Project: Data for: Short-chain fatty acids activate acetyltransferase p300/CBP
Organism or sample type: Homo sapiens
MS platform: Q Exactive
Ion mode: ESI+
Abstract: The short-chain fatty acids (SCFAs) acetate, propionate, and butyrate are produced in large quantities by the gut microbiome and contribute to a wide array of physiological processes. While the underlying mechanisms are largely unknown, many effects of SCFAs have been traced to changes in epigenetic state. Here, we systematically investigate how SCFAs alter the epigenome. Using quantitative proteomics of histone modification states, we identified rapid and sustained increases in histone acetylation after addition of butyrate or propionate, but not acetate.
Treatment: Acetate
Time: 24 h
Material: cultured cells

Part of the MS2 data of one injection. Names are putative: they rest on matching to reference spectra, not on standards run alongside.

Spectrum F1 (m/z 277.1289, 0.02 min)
105.019 : 5.3 = C3H5O4+ (loss of C9H16O3)
129.019 : 7.6 = C5H5O4+ (loss of C7H16O3)
133.050 : 15.2 = C5H9O4+ (loss of C7H12O3)
157.050 : 100.0
158.053 : 7.2
219.058 : 5.2
Best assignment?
Triethyl citrate, C12H20O7, [M+H]+, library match (level 2). SMILES C(C)OC(=O)C(O)(CC(=O)OCC)CC(=O)OCC

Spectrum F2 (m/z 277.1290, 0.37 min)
105.019 : 5.4 = C3H5O4+ (loss of C9H16O3)
129.019 : 8.2 = C5H5O4+ (loss of C7H16O3)
133.050 : 14.9 = C5H9O4+ (loss of C7H12O3)
157.050 : 100.0
158.053 : 6.3
219.058 : 4.2
Which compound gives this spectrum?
C12H20O7, seen as [M+H]+. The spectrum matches Triethyl citrate, OC(CC(=O)OCC)(CC(=O)OCC)C(=O)OCC (MSI level 2). Belongs to Organic acids and derivatives / Carboxylic acids and derivatives.

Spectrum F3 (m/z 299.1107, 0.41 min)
50.944 : 1.1
55.045 : 1.5
56.908 : 1.4
80.962 : 1.4
211.059 : 15.0 = C8H12NaO5+ (loss of C4H8O2)
225.074 : 6.6 = C9H14NaO5+ (loss of C3H6O2)
271.080 : 11.2 = C10H16NaO7+ (loss of C2H4)
299.111 : 100.0 = precursor
Best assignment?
C12H20O7, seen as [M+Na]+; assigned to Triethyl citrate, CCOC(=O)CC(O)(CC(=O)OCC)C(=O)OCC. Likely class: Carboxylic acids and derivatives. Estimated probability 0.92.
Possible structures for C12H20O7 [M+Na]+ (probability): Triethyl citrate, CCOC(=O)CC(O)(CC(=O)OCC)C(=O)OCC, p=0.92; none of these, p=0.08

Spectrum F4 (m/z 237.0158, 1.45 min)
111.014 : 100.0 = C5H5NS+•
112.018 : 4.5
118.123 : 16.3
127.009 : 41.6 = C5H5NOS+•
187.033 : 12.0 = C10H7N2S+ (loss of H2OS)
188.042 : 5.3
189.049 : 20.7 = C10H9N2S+ (loss of OS)
237.016 : 22.3 = precursor
Annotation?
Ion C10H9N2OS2+, likely [M+H]+ of C10H8N2OS2; structure open. Likely class: Pyridines and derivatives. Estimated probability 0.82.
Possible structures for C10H8N2OS2 [M+H]+ (probability): 2-pyridin-2-ylsulfinylsulfanylpyridine, [O-][S+](Sc1ccccn1)c1ccccn1, p=0.43; 1-oxido-2-(pyridin-2-yldisulfanyl)pyridin-1-ium, [O-][n+]1ccccc1SSc1ccccn1, p=0.07; 4-pyridin-4-ylsulfinylsulfanylpyridine, O=S(Sc1ccncc1)c1ccncc1, p=0.04; none of these, p=0.46

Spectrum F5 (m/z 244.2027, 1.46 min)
70.066 : 6.2 = C4H8N+ (loss of C8H18N2O2)
100.076 : 72.1 = C5H10NO+ (loss of C7H16N2O)
101.080 : 4.3
114.092 : 100.0 = C6H12NO+ (loss of C6H14N2O)
115.095 : 4.8
128.108 : 10.3 = C7H14NO+ (loss of C5H12N2O)
158.093 : 7.3 = C6H12N3O2+ (loss of C6H14)
172.109 : 4.3 = C7H14N3O2+ (loss of C5H12)
175.120 : 6.4
182.944 : 5.5
183.952 : 13.8
185.129 : 5.1 = C9H17N2O2+ (loss of C3H9N)
186.113 : 15.9
227.176 : 9.8 = C12H23N2O2+ (loss of NH3)
228.135 : 10.1
244.203 : 99.7 = precursor
What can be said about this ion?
Ion formula C12H26N3O2+; adduct and structure open. Estimated probability 0.97.

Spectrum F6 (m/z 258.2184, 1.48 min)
58.066 : 3.5 = C3H8N+
70.066 : 3.4 = C4H8N+ (loss of C9H20N2O2)
100.076 : 76.6 = C5H10NO+ (loss of C8H18N2O)
101.080 : 3.5
114.092 : 50.7 = C6H12NO+ (loss of C7H16N2O)
128.108 : 84.3 = C7H14NO+ (loss of C6H14N2O)
129.111 : 3.9
142.123 : 8.8 = C8H16NO+ (loss of C5H12N2O)
172.108 : 7.5
200.129 : 7.2
240.208 : 4.4
241.192 : 10.9 = C13H25N2O2+ (loss of NH3)
242.151 : 4.8
258.218 : 100.0 = precursor
Best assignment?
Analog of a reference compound (CCCC(=O)NCCCCNCCCN); mass difference +42.0106, +C2H2O. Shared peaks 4, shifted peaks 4. Ion C13H28N3O2+, neutral C13H27N3O2. Treat the relationship as a lead only.

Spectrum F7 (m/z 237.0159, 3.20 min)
111.014 : 100.0 = C5H5NS+•
112.018 : 4.4
127.009 : 20.4 = C5H5NOS+•
187.033 : 13.0 = C10H7N2S+ (loss of H2OS)
188.041 : 8.2
189.049 : 25.3 = C10H9N2S+ (loss of OS)
237.016 : 14.1 = precursor
What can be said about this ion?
Ion C10H9N2OS2+, likely [M+H]+ of C10H8N2OS2; structure open. Estimated probability 0.83.
Possible structures for C10H8N2OS2 [M+H]+ (probability): 2-pyridin-2-ylsulfinylsulfanylpyridine, [O-][S+](Sc1ccccn1)c1ccccn1, p=0.43; 1-oxido-2-(pyridin-2-yldisulfanyl)pyridin-1-ium, [O-][n+]1ccccc1SSc1ccccn1, p=0.07; 4-pyridin-4-ylsulfinylsulfanylpyridine, O=S(Sc1ccncc1)c1ccncc1, p=0.04; none of these, p=0.46

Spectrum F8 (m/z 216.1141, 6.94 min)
143.061 : 17.3 = C9H7N2+ (loss of C3H7NO)
160.087 : 100.0 = C9H10N3+ (loss of C3H4O)
161.091 : 9.1
198.103 : 26.1 = C12H12N3+ (loss of H2O)
216.114 : 62.1 = precursor
Best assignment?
Ion C12H14N3O+, likely [M+H]+ of C12H13N3O; structure open. Likely class: Quinolines and derivatives. Estimated probability 1.00.
Possible structures for C12H13N3O [M+H]+ (probability): CCC(=O)NNc1ccc2ccccc2n1 (in silico), p=0.19; none of these, p=0.81

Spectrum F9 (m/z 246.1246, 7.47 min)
143.061 : 6.9 = C9H7N2+ (loss of C4H9NO2)
144.069 : 10.7 = C9H8N2+•
160.087 : 12.1 = C9H10N3+ (loss of C4H6O2)
186.103 : 100.0 = C11H12N3+ (loss of C2H4O2)
187.107 : 10.2
196.088 : 21.9 = C12H10N3+ (loss of CH6O2)
214.098 : 83.2 = C12H12N3O+ (loss of CH4O)
215.102 : 9.2
246.124 : 27.8 = precursor
Best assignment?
Ion C13H16N3O2+, likely [M+H]+ of C13H15N3O2; structure open. Estimated probability 1.00.
Possible structures for C13H15N3O2 [M+H]+ (probability): COC(C)C(=O)NNc1ccc2ccccc2n1 (in silico), p=0.08; COC(C)C(=O)NNC=C1C=Nc2ccccc21 (in silico), p=0.04; none of these, p=0.88

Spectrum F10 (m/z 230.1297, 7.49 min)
71.050 : 6.2 = C4H7O+ (loss of C9H9N3)
133.050 : 4.0
143.061 : 13.5 = C9H7N2+ (loss of C4H9NO)
157.050 : 5.5
160.087 : 100.0 = C9H10N3+ (loss of C4H6O)
161.091 : 8.5
212.119 : 18.6 = C13H14N3+ (loss of H2O)
230.129 : 49.8 = precursor
What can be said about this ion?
Ion C13H16N3O+, likely [M+H]+ of C13H15N3O; structure open. Estimated probability 0.99.
Possible structures for C13H15N3O [M+H]+ (probability): CCCC(=O)NNc1ccc2ccccc2n1 (in silico), p=0.09; CC(C)C(=O)NNc1ccc2ccccc2n1 (in silico), p=0.04; none of these, p=0.87

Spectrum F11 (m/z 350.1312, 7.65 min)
74.097 : 2.7
279.094 : 37.8 = C17H12FN2O+ (loss of C3H5NO)
280.098 : 4.1
304.126 : 34.4 = C19H15FN3+ (loss of CH2O2)
305.129 : 7.5
350.131 : 100.0 = precursor
Identity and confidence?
Ion C20H17FN3O2+; neutral C20H16FN3O2, RDBE 14; structure open.

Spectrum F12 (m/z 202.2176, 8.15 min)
105.019 : 6.0
115.040 : 4.1
129.019 : 8.1
133.050 : 19.6
142.160 : 64.8 = C9H20N+ (loss of C3H8O)
143.163 : 5.0
146.154 : 2.8 = C8H20NO+ (loss of C4H8)
157.050 : 29.4
184.207 : 4.5 = C12H26N+ (loss of H2O)
202.217 : 100.0 = precursor
What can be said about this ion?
Ion C12H28NO+, likely [M+H]+ of C12H27NO; structure open. Estimated probability 0.90.
Possible structures for C12H27NO [M+H]+ (probability): 4-(dibutylamino)butan-2-ol, CCCCN(CCCC)CCC(C)O (in silico), p=0.15; 1-(dibutylamino)butan-2-ol, CCCCN(CCCC)CC(O)CC, p=0.05; none of these, p=0.80

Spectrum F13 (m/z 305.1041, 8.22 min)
143.061 : 14.2 = C9H7N2+ (loss of C8H6N2O2)
144.064 : 0.7
144.069 : 5.3 = C9H8N2+•
145.077 : 1.4 = C9H9N2+ (loss of C8H4N2O2)
146.024 : 8.7
161.071 : 0.7 = C9H9N2O+ (loss of C8H4N2O)
164.028 : 0.6
182.015 : 0.8
210.035 : 0.8
270.857 : 0.6
287.094 : 1.4 = C17H11N4O+ (loss of H2O)
287.131 : 0.7
288.077 : 2.9 = C17H10N3O2+ (loss of NH3)
305.104 : 100.0 = precursor
Identity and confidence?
Ion C17H13N4O2+, likely [M+H]+ of C17H12N4O2; structure open. Likely class: Diazanaphthalenes. Estimated probability 0.92.
Possible structures for C17H12N4O2 [M+H]+ (probability): O=c1[nH]c2ccccc2c(=O)n1N=Cc1c[nH]c2ccccc12, p=0.21; O=c1[nH]c2ccccc2c(=O)n1Nc1ccc2ccccc2n1 (in silico), p=0.13; none of these, p=0.66

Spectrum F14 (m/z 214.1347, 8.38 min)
139.003 : 8.8
144.069 : 62.5 = C9H8N2+•
145.077 : 100.0 = C9H9N2+ (loss of C4H7N)
146.080 : 8.9
197.108 : 15.9 = C13H13N2+ (loss of NH3)
214.135 : 83.8 = precursor
Annotation?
Ion C13H16N3+, likely [M+H]+ of C13H15N3; structure open. Estimated probability 0.99.

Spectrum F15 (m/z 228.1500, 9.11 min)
84.082 : 6.5 = C5H10N+ (loss of C9H8N2)
144.069 : 63.4 = C9H8N2+•
145.077 : 95.7 = C9H9N2+ (loss of C5H9N)
146.080 : 8.4
211.124 : 7.0 = C14H15N2+ (loss of NH3)
228.150 : 100.0 = precursor
Best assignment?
Ion C14H18N3+, likely [M+H]+ of C14H17N3; structure open. Likely class: Quinolines and derivatives. Estimated probability 0.99.

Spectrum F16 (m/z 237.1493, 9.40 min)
57.071 : 4.8 = C4H9+ (loss of C10H12O3)
83.050 : 5.8 = C5H7O+ (loss of C9H14O2)
109.066 : 10.5 = C7H9O+ (loss of C7H12O2)
163.076 : 7.3 = C10H11O2+ (loss of C4H10O)
173.133 : 6.8 = C13H17+ (loss of CH2O2 + H2O)
191.144 : 100.0 = C13H19O+ (loss of CH2O2)
192.147 : 10.5
193.159 : 11.5 = C13H21O+ (loss of CO2)
201.128 : 8.2 = C14H17O+ (loss of 2 H2O)
219.139 : 32.1 = C14H19O2+ (loss of H2O)
220.142 : 4.0
237.149 : 9.5 = precursor
Identity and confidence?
Ion C14H21O3+, likely [M+H]+ of C14H20O3; structure open. Estimated probability 0.97.

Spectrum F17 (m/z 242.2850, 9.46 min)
57.071 : 3.6 = C4H9+ (loss of C12H27N)
71.087 : 4.8 = C5H11+ (loss of C11H25N)
74.097 : 0.9 = C4H12N+ (loss of C12H24)
130.160 : 14.5 = C8H20N+ (loss of C8H16)
131.163 : 0.9
242.285 : 100.0 = precursor
Annotation?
Ion formula C16H36N+; adduct and structure open. Likely class: Organonitrogen compounds. Estimated probability 1.00.

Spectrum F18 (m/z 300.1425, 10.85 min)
112.022 : 100.0 = C5H6NS+ (loss of C13H16O)
113.026 : 4.2
161.097 : 5.6 = C11H13O+ (loss of C7H9NS)
189.128 : 15.2 = C13H17O+ (loss of C5H5NS)
300.143 : 14.2 = precursor
What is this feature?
Ion C18H22NOS+; neutral C18H21NOS, RDBE 9; structure open.

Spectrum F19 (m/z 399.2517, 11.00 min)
55.055 : 28.7 = C4H7+
57.071 : 100.0 = C4H9+
59.050 : 6.4 = C3H7O+
83.087 : 31.6 = C6H11+
98.985 : 18.4 = H4O4P+
101.097 : 54.2 = C6H13O+
125.001 : 6.4 = C2H6O4P+
143.011 : 16.9 = C2H8O5P+
199.074 : 47.0 = C6H16O5P+
Identity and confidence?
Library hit: Tri(butoxyethyl)phosphate; C18H39O7P; [M+H]+; C(CC)COCCOP(=O)(OCCOCCCC)OCCOCCCC.
